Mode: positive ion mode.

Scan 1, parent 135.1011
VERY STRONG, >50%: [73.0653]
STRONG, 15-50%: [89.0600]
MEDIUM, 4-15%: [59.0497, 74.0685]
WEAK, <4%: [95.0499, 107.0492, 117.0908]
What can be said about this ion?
Ion formula C6H15O3+; adduct and structure open. Likely class: Organooxygen compounds. (p = 1.00). RT 9.2 min.
Annotated peaks: 59.0497 C3H7O+ (C3H8O2 lost) | 73.0653 C4H9O+ (C2H6O2 lost) | 89.0600 C4H9O2+ (C2H6O lost)

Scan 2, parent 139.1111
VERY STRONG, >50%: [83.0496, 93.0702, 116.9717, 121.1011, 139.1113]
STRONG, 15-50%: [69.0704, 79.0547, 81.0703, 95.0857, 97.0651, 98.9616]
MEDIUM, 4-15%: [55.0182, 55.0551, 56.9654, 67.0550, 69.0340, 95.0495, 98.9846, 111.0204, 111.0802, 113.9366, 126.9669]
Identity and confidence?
Ion formula C9H15O+; adduct and structure open. (p = 1.00). RT 9.2 min.
Annotated peaks: 55.0182 C3H3O+ (C6H12 lost) | 55.0551 C4H7+ (C5H8O lost) | 67.0550 C5H7+ (C4H8O lost) | 69.0340 C4H5O+ (C5H10 lost) | 69.0704 C5H9+ (C4H6O lost) | 79.0547 C6H7+ (C3H8O lost) | 81.0703 C6H9+ (C3H6O lost) | 83.0496 C5H7O+ (C4H8 lost) | 93.0702 C7H9+ (C2H6O lost) | 95.0495 C6H7O+ (C3H8 lost) | 95.0857 C7H11+ (C2H4O lost) | 97.0651 C6H9O+ (C3H6 lost) | 111.0802 C7H11O+ (C2H4 lost) | 121.1011 C9H13+ (H2O lost) | 139.1113 precursor
Candidates for C9H14O [M+H]+, with the chance of each: 2,4-Nonadienal, CCCCC=CC=CC=O, p=0.15 | Isophorone, CC1=CC(=O)CC(C)(C)C1, p=0.10 | CC(C)C1C=CC(=O)CC1, p=0.04 | none of these, p=0.71

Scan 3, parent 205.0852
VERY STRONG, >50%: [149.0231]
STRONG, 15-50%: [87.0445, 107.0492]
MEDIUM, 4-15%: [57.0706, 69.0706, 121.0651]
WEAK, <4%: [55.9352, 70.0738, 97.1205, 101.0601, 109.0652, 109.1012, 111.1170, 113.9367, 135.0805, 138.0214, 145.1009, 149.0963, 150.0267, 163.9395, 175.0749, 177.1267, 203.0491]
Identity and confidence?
Ion formula C12H13O3+; adduct and structure open. (p = 1.00). RT 9.3 min.
Annotated peaks: 57.0706 C4H9+ | 69.0706 C5H9+ | 87.0445 C4H7O2+ | 107.0492 C7H7O+ (C5H6O2 lost) | 121.0651 C8H9O+ (C4H4O2 lost) | 149.0231 C8H5O3+ (C4H8 lost)

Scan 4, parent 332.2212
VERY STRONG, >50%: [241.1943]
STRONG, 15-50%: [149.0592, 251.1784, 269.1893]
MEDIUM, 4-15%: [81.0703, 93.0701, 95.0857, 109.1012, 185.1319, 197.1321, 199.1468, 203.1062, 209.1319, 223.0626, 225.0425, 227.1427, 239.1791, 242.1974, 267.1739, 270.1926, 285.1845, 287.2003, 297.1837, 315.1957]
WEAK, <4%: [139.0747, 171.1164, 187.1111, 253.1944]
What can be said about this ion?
Likely formula C20H26O3 ([M+NH4]+, ion C20H30NO3+). Likely class: Prenol lipids. (p = 0.98). RT 9.3 min.
Annotated peaks: 81.0703 C6H9+ | 93.0701 C7H9+ | 95.0857 C7H11+ | 109.1012 C8H13+ | 149.0592 C9H9O2+ | 185.1319 C14H17+ | 197.1321 C15H17+ | 203.1062 C13H15O2+ | 227.1427 C16H19O+ | 239.1791 C18H23+ (C2H7NO3 lost) | 241.1943 C18H25+ (C2H5NO3 lost) | 251.1784 C19H23+ (CH7NO3 lost) | 267.1739 C19H23O+ (CH7NO2 lost) | 269.1893 C19H25O+ (CH5NO2 lost) | 285.1845 C19H25O2+ (CH5NO lost) | 287.2003 C19H27O2+ (CH3NO lost) | 297.1837 C20H25O2+ (H2O + NH3 lost) | 315.1957 C20H27O3+ (NH3 lost)
Candidates for C20H26O3 [M+NH4]+, with the chance of each: CC(C)c1ccc2c(c1)C(=O)C(O)C1C(C)(C=O)CCCC21C, p=0.08 | CC(C)c1ccc2c(c1)C(=O)CC1C(C)(OC=O)CCCC21C, p=0.06 | CC(C)c1ccc2c(c1)C(=O)CC1C(C)(C(=O)O)CCCC21C, p=0.05 | none of these, p=0.81

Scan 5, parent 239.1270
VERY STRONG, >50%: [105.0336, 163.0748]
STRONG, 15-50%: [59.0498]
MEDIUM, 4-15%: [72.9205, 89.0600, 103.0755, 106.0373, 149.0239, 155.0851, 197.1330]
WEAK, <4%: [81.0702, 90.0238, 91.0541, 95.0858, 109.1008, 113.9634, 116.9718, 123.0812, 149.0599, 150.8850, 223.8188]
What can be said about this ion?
Likely formula C13H18O4 ([M+H]+, ion C13H19O4+). (p = 0.98). RT 9.3 min.
Annotated peaks: 59.0498 C3H7O+ | 89.0600 C4H9O2+ | 103.0755 C5H11O2+ | 105.0336 C7H5O+ | 155.0851 C12H11+ (CH8O4 lost) | 163.0748 C10H11O2+ (C3H8O2 lost)
Candidates for C13H18O4 [M+H]+, with the chance of each: 2-[2-(2-methoxyethoxy)ethoxy]-1-phenylethanone, COCCOCCOCC(=O)c1ccccc1, p=0.14 | 1-(2-hydroxypropoxy)propan-2-yl benzoate, CC(O)COCC(C)OC(=O)c1ccccc1, p=0.09 | none of these, p=0.77

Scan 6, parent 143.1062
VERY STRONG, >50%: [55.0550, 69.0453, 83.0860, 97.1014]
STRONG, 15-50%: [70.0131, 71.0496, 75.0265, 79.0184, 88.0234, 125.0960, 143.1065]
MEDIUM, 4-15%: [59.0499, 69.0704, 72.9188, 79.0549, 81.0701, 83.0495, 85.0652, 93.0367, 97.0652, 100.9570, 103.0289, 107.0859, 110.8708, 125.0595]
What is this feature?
Likely formula C8H14O2 ([M+H]+, ion C8H15O2+). (p = 0.96). RT 9.4 min.
Annotated peaks: 55.0550 C4H7+ (C4H8O2 lost) | 59.0499 C3H7O+ (C5H8O lost) | 69.0704 C5H9+ (C3H6O2 lost) | 79.0549 C6H7+ (C2H8O2 lost) | 81.0701 C6H9+ (C2H6O2 lost) | 83.0495 C5H7O+ (C3H8O lost) | 83.0860 C6H11+ (C2H4O2 lost) | 85.0652 C5H9O+ (C3H6O lost) | 97.0652 C6H9O+ (C2H6O lost) | 97.1014 C7H13+ (CH2O2 lost) | 107.0859 C8H11+ (2 H2O lost) | 125.0960 C8H13O+ (H2O lost) | 143.1065 precursor
Candidates for C8H14O2 [M+H]+, with the chance of each: CCCC1CCCC(=O)O1, p=0.15 | Cyclohexyl acetate, CC(=O)OC1CCCCC1, p=0.07 | hex-2-enyl acetate, CCCC=CCOC(C)=O, p=0.03 | none of these, p=0.75

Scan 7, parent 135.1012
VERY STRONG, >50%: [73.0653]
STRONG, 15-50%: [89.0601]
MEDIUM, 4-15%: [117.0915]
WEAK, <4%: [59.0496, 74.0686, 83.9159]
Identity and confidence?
Ion formula C6H15O3+; adduct and structure open. Likely class: Organooxygen compounds. (p = 1.00). RT 9.4 min.
Annotated peaks: 73.0653 C4H9O+ (C2H6O2 lost) | 89.0601 C4H9O2+ (C2H6O lost) | 117.0915 C6H13O2+ (H2O lost)

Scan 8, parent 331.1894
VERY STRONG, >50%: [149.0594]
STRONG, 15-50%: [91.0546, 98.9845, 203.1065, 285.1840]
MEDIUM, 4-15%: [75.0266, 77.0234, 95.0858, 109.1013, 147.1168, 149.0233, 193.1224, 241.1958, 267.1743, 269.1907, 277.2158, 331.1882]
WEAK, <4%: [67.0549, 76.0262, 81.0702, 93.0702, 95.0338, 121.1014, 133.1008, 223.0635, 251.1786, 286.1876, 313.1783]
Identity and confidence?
Likely formula C20H26O4 ([M+H]+, ion C20H27O4+). (p = 0.76). RT 9.4 min.
Annotated peaks: 77.0234 C2H5O3+ | 91.0546 C7H7+ | 95.0858 C7H11+ | 109.1013 C8H13+ | 147.1168 C11H15+ | 149.0233 C8H5O3+ | 149.0594 C9H9O2+ | 193.1224 C12H17O2+ | 203.1065 C13H15O2+ | 241.1958 C18H25+ (C2H2O4 lost) | 267.1743 C19H23O+ (CH2O2 + H2O lost) | 269.1907 C19H25O+ (CH2O3 lost) | 285.1840 C19H25O2+ (CH2O2 lost) | 331.1882 precursor

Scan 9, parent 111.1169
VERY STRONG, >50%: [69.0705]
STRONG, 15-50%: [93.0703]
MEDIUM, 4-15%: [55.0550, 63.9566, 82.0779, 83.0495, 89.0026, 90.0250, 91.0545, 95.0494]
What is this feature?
Ion formula C8H15+; adduct and structure open. (p = 1.00). RT 9.4 min.
Annotated peaks: 55.0550 C4H7+ (C4H8 lost) | 69.0705 C5H9+ (C3H6 lost)

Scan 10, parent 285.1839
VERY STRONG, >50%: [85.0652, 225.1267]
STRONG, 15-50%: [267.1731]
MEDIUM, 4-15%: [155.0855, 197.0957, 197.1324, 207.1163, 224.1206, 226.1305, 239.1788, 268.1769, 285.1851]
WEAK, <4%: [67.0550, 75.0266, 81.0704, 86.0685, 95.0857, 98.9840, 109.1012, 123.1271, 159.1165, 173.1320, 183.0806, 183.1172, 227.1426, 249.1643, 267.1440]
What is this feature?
Ion formula C19H25O2+; adduct and structure open. (p = 1.00). RT 9.4 min.
Annotated peaks: 85.0652 C5H9O+ | 155.0855 C12H11+ | 197.0957 C14H13O+ (C5H12O lost) | 197.1324 C15H17+ (C4H8O2 lost) | 207.1163 C16H15+ (C3H10O2 lost) | 225.1267 C16H17O+ (C3H8O lost) | 239.1788 C18H23+ (CH2O2 lost) | 267.1731 C19H23O+ (H2O lost) | 285.1851 precursor

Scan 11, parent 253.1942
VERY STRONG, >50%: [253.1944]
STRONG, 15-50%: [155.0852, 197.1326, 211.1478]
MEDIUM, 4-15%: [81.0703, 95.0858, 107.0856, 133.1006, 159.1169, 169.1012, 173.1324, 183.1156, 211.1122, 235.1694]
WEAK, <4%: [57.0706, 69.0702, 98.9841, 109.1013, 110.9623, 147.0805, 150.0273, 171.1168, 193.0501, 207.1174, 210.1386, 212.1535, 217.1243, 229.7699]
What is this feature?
Ion formula C19H25+; adduct and structure open. (p = 1.00). RT 9.5 min.
Annotated peaks: 57.0706 C4H9+ | 69.0702 C5H9+ | 81.0703 C6H9+ | 95.0858 C7H11+ | 107.0856 C8H11+ | 109.1013 C8H13+ | 133.1006 C10H13+ | 155.0852 C12H11+ (C7H14 lost) | 159.1169 C12H15+ (C7H10 lost) | 169.1012 C13H13+ (C6H12 lost) | 171.1168 C13H15+ (C6H10 lost) | 173.1324 C13H17+ (C6H8 lost) | 197.1326 C15H17+ (C4H8 lost) | 211.1478 C16H19+ (C3H6 lost) | 253.1944 precursor

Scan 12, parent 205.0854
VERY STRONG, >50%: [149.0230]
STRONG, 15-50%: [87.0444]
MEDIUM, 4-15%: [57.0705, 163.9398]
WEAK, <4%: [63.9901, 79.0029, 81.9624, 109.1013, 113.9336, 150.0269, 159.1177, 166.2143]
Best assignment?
Ion formula C12H13O3+; adduct and structure open. (p = 1.00). RT 9.5 min.
Annotated peaks: 57.0705 C4H9+ | 87.0444 C4H7O2+ | 149.0230 C8H5O3+ (C4H8 lost)

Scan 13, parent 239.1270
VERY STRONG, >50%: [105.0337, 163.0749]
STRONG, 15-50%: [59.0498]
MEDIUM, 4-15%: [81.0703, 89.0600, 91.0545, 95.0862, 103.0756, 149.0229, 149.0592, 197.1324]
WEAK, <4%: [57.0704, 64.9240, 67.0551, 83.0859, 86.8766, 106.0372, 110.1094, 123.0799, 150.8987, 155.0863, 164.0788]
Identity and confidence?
Likely formula C13H18O4 ([M+H]+, ion C13H19O4+). (p = 0.98). RT 9.5 min.
Annotated peaks: 59.0498 C3H7O+ | 81.0703 C6H9+ | 89.0600 C4H9O2+ | 91.0545 C7H7+ | 95.0862 C7H11+ | 103.0756 C5H11O2+ | 105.0337 C7H5O+ | 149.0592 C9H9O2+ (C4H10O2 lost) | 163.0749 C10H11O2+ (C3H8O2 lost)
Candidates for C13H18O4 [M+H]+, with the chance of each: 2-[2-(2-methoxyethoxy)ethoxy]-1-phenylethanone, COCCOCCOCC(=O)c1ccccc1, p=0.14 | 1-(2-hydroxypropoxy)propan-2-yl benzoate, CC(O)COCC(C)OC(=O)c1ccccc1, p=0.09 | none of these, p=0.77

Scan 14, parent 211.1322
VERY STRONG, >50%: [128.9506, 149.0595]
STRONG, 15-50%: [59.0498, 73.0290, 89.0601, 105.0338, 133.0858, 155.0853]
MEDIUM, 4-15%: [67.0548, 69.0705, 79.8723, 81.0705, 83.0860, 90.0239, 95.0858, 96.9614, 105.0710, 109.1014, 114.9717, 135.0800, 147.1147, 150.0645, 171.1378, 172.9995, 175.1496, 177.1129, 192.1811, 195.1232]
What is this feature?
Likely formula C12H18O3 ([M+H]+, ion C12H19O3+). (p = 0.92). RT 9.5 min.
Annotated peaks: 59.0498 C3H7O+ | 67.0548 C5H7+ | 69.0705 C5H9+ | 73.0290 C3H5O2+ | 81.0705 C6H9+ | 83.0860 C6H11+ | 95.0858 C7H11+ | 105.0338 C7H5O+ | 109.1014 C8H13+ | 135.0800 C9H11O+ (C3H8O2 lost) | 149.0595 C9H9O2+ (C3H10O lost)

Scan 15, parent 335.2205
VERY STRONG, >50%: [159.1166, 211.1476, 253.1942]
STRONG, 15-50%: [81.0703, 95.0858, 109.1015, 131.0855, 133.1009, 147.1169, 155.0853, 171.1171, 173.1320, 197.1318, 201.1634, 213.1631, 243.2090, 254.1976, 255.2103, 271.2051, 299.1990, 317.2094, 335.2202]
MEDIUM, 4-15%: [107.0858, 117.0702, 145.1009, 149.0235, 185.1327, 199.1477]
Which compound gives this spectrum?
Likely formula C20H30O4 ([M+H]+, ion C20H31O4+). (p = 0.99). RT 9.5 min.
Annotated peaks: 81.0703 C6H9+ | 95.0858 C7H11+ | 107.0858 C8H11+ | 109.1015 C8H13+ | 117.0702 C9H9+ | 131.0855 C10H11+ | 133.1009 C10H13+ | 145.1009 C11H13+ | 147.1169 C11H15+ | 149.0235 C8H5O3+ | 155.0853 C12H11+ | 159.1166 C12H15+ | 171.1171 C13H15+ | 173.1320 C13H17+ | 185.1327 C14H17+ | 199.1477 C15H19+ | 201.1634 C15H21+ | 213.1631 C16H21+ | 253.1942 C19H25+ (CH6O4 lost) | 255.2103 C19H27+ (CH4O4 lost) | 271.2051 C19H27O+ (CH2O2 + H2O lost) | 299.1990 C20H27O2+ (2 H2O lost) | 317.2094 C20H29O3+ (H2O lost) | 335.2202 precursor

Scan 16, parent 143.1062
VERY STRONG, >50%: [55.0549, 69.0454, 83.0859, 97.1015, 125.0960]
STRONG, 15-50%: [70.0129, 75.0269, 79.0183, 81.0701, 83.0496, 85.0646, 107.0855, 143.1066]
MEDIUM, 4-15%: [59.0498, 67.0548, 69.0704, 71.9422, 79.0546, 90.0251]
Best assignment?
Likely formula C8H14O2 ([M+H]+, ion C8H15O2+). (p = 0.95). RT 9.6 min.
Annotated peaks: 55.0549 C4H7+ (C4H8O2 lost) | 59.0498 C3H7O+ (C5H8O lost) | 67.0548 C5H7+ (C3H8O2 lost) | 69.0704 C5H9+ (C3H6O2 lost) | 79.0546 C6H7+ (C2H8O2 lost) | 81.0701 C6H9+ (C2H6O2 lost) | 83.0496 C5H7O+ (C3H8O lost) | 83.0859 C6H11+ (C2H4O2 lost) | 85.0646 C5H9O+ (C3H6O lost) | 97.1015 C7H13+ (CH2O2 lost) | 107.0855 C8H11+ (2 H2O lost) | 125.0960 C8H13O+ (H2O lost) | 143.1066 precursor
Candidates for C8H14O2 [M+H]+, with the chance of each: CCCC1CCCC(=O)O1, p=0.14 | Cyclohexyl acetate, CC(=O)OC1CCCCC1, p=0.07 | hex-2-enyl acetate, CCCC=CCOC(C)=O, p=0.03 | none of these, p=0.76

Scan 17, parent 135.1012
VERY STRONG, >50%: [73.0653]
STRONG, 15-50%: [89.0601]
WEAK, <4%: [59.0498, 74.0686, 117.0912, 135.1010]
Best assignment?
Ion formula C6H15O3+; adduct and structure open. Likely class: Organooxygen compounds. (p = 1.00). RT 9.6 min.
Annotated peaks: 73.0653 C4H9O+ (C2H6O2 lost) | 89.0601 C4H9O2+ (C2H6O lost) | 135.1010 precursor

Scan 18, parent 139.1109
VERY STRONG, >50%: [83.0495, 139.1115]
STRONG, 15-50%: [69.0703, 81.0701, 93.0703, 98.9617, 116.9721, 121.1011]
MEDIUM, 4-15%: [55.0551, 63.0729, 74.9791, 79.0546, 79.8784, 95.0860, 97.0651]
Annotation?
Ion formula C9H15O+; adduct and structure open. (p = 1.00). RT 9.7 min.
Annotated peaks: 55.0551 C4H7+ (C5H8O lost) | 69.0703 C5H9+ (C4H6O lost) | 79.0546 C6H7+ (C3H8O lost) | 81.0701 C6H9+ (C3H6O lost) | 83.0495 C5H7O+ (C4H8 lost) | 93.0703 C7H9+ (C2H6O lost) | 95.0860 C7H11+ (C2H4O lost) | 97.0651 C6H9O+ (C3H6 lost) | 121.1011 C9H13+ (H2O lost) | 139.1115 precursor
Candidates for C9H14O [M+H]+, with the chance of each: 2,4-Nonadienal, CCCCC=CC=CC=O, p=0.15 | Isophorone, CC1=CC(=O)CC(C)(C)C1, p=0.10 | CC(C)C1C=CC(=O)CC1, p=0.04 | none of these, p=0.71

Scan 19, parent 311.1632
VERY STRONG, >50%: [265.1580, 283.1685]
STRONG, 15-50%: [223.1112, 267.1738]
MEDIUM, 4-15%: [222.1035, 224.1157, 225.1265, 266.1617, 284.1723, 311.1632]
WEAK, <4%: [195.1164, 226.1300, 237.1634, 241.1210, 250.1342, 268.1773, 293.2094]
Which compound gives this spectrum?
Ion formula C20H23O3+; adduct and structure open. (p = 0.97). RT 9.7 min.
Annotated peaks: 223.1112 C16H15O+ (C4H8O2 lost) | 225.1265 C16H17O+ (C4H6O2 lost) | 265.1580 C19H21O+ (CH2O2 lost) | 267.1738 C19H23O+ (CO2 lost) | 283.1685 C19H23O2+ (CO lost) | 311.1632 precursor

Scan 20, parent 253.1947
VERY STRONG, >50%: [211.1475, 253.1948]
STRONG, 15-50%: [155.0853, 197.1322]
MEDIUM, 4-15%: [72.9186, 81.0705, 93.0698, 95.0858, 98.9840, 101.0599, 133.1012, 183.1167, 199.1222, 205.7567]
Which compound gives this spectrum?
Ion formula C19H25+; adduct and structure open. (p = 1.00). RT 9.7 min.
Annotated peaks: 81.0705 C6H9+ | 93.0698 C7H9+ | 95.0858 C7H11+ | 133.1012 C10H13+ | 155.0853 C12H11+ (C7H14 lost) | 183.1167 C14H15+ (C5H10 lost) | 197.1322 C15H17+ (C4H8 lost) | 211.1475 C16H19+ (C3H6 lost) | 253.1948 precursor

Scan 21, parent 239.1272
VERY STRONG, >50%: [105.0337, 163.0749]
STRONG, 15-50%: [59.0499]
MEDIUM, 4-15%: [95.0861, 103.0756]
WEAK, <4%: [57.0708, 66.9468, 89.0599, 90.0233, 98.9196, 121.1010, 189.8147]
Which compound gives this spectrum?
Likely formula C13H18O4 ([M+H]+, ion C13H19O4+). (p = 0.98). RT 9.7 min.
Annotated peaks: 59.0499 C3H7O+ | 95.0861 C7H11+ | 103.0756 C5H11O2+ | 105.0337 C7H5O+ | 163.0749 C10H11O2+ (C3H8O2 lost)
Candidates for C13H18O4 [M+H]+, with the chance of each: 2-[2-(2-methoxyethoxy)ethoxy]-1-phenylethanone, COCCOCCOCC(=O)c1ccccc1, p=0.14 | 1-(2-hydroxypropoxy)propan-2-yl benzoate, CC(O)COCC(C)OC(=O)c1ccccc1, p=0.09 | none of these, p=0.77

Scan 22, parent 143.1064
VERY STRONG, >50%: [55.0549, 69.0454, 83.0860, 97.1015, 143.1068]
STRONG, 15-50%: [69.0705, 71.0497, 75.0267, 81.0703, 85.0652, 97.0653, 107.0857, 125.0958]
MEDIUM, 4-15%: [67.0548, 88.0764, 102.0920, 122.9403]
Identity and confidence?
Likely formula C8H14O2 ([M+H]+, ion C8H15O2+). (p = 0.95). RT 9.7 min.
Annotated peaks: 55.0549 C4H7+ (C4H8O2 lost) | 67.0548 C5H7+ (C3H8O2 lost) | 69.0705 C5H9+ (C3H6O2 lost) | 81.0703 C6H9+ (C2H6O2 lost) | 83.0860 C6H11+ (C2H4O2 lost) | 85.0652 C5H9O+ (C3H6O lost) | 97.0653 C6H9O+ (C2H6O lost) | 97.1015 C7H13+ (CH2O2 lost) | 107.0857 C8H11+ (2 H2O lost) | 125.0958 C8H13O+ (H2O lost) | 143.1068 precursor
Candidates for C8H14O2 [M+H]+, with the chance of each: CCCC1CCCC(=O)O1, p=0.14 | Cyclohexyl acetate, CC(=O)OC1CCCCC1, p=0.07 | hex-2-enyl acetate, CCCC=CCOC(C)=O, p=0.03 | none of these, p=0.76

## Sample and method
Listed for the study as a whole: Bacteria, Fungi
Mass spectrometer: Q Exactive Plus
Setting: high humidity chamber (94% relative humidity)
Material: building material coupon swab
Data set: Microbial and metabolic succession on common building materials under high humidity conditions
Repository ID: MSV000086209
